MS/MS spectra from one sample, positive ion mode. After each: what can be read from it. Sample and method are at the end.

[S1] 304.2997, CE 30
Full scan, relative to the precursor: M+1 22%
[304.3000, 100] precursor; [212.2374, 26] C14H30N+ loss of C7H8; [91.0548, 25] C7H7+; [58.0659, 6] C3H8N+
Annotation: The ion is C21H38N+. Likely class: Benzene and substituted derivatives. (p = 1.00). tR 13.9 min.

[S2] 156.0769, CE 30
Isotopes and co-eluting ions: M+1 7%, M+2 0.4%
[110.0718, 100] C5H8N3+ histidine immonium; [156.0769, 29] precursor; [95.0609, 6] C5H7N2+ loss of CH3NO2
Annotation: C6H9N3O2, seen as [M+H]+; assigned to histidine, NC(Cc1c[nH]cn1)C(=O)O. Likely class: Carboxylic acids and derivatives. (p = 0.91). tR 14.0 min.
Structure candidates for C6H9N3O2 [M+H]+, most likely first: 0.91 histidine, NC(Cc1c[nH]cn1)C(=O)O; 0.09 none of these

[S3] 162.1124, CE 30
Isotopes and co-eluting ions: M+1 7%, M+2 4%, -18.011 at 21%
[162.1126, 100] precursor; [103.0394, 14] C4H7O3+ loss of C3H9N; [60.0815, 10] C3H10N+ loss of C4H6O3; [98.0606, 5] C5H8NO+ loss of C2H8O2; [116.0710, 3] C5H10NO2+ loss of C2H6O; [102.0918, 3] C5H12NO+ loss of C2H4O2; [144.0656, 3]; [85.0290, 2] C4H5O2+ loss of C3H11NO; [138.9929, 1]
Annotation: The ion is C7H16NO3+. (p = 1.00). tR 14.0 min.

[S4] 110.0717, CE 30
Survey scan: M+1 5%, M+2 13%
[110.0717, 100] precursor; [83.0610, 59] C4H7N2+ loss of HCN; [93.0453, 42] C5H5N2+ loss of NH3; [56.0502, 8] C3H6N+ loss of C2H2N2; [81.0454, 4] C4H5N2+ loss of CH3N; [82.0531, 3]
Annotation: The ion is C5H8N3+. Possibly formed in the source. (p = 1.00). tR 13.9 min.

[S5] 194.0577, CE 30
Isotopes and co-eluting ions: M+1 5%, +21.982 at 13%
[96.0814, 100] C6H10N+ loss of H3PO4; [194.0578, 19] precursor
Annotation: The ion is C6H13NO4P+. (p = 0.95). tR 14.0 min.

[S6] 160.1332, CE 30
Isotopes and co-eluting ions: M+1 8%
[160.1333, 100] precursor; [101.0602, 26] C5H9O2+ loss of C3H9N; [60.0815, 17] C3H10N+ loss of C5H8O2; [83.0497, 3] C5H7O+ loss of C3H11NO; [55.0549, 3] C4H7+ loss of C4H11NO2
Annotation: The ion is C8H18NO2+. (p = 1.00). tR 13.9 min.

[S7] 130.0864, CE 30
[84.0450, 100] C4H6NO+ loss of C2H6O; [57.0706, 80] C4H9+ loss of C2H3NO2; [130.0863, 76] precursor; [74.0971, 68] C4H12N+ loss of C2O2; [84.0813, 44] C5H10N+ loss of CH2O2; [112.0761, 42] C6H10NO+ loss of H2O; [112.1124, 22]; [56.0503, 20] C3H6N+ loss of C3H6O2; [67.0028, 17]; [64.8903, 17]
Annotation: C6H12NO2+; most likely C6H11NO2 as [M+H]+. No structure assigned. (p = 0.90). tR 14.0 min.
Structure candidates for C6H11NO2 [M+H]+, most likely first: 0.20 Pipecolic acid, O=C(O)C1CCCCN1; 0.04 cycloleucine, NC1(C(=O)O)CCCC1; 0.04 2-imino-3-methylpentanoic acid, CCC(C)C(=N)C(=O)O; 0.03 N-(2-methylpropyl)-2-oxoacetamide, CC(C)CNC(=O)C=O; 0.69 none of these

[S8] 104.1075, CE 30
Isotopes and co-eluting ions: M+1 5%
[104.1075, 100] precursor; [60.0815, 31] C3H10N+ protonated trimethylamine; [58.0659, 8] C3H8N+ dimethyliminium
Annotation: C5H14NO, seen as [M]+; assigned to Choline, C[N+](C)(C)CCO. Likely class: Organonitrogen compounds. (p = 0.93). tR 13.9 min.
Structure candidates for C5H14NO [M]+, most likely first: 0.93 Choline, C[N+](C)(C)CCO; 0.07 none of these

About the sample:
Organism: Mus musculus
Acquired on: Thermo Q Exactive HF-X Orbitrap
This injection: treatment: fasting 18 h; extract: acetonitrile/methanol/water 4/4/2; material: Liver; method: HILIC positive mode; genotype: hepatic Pptc7 knockout
Dataset: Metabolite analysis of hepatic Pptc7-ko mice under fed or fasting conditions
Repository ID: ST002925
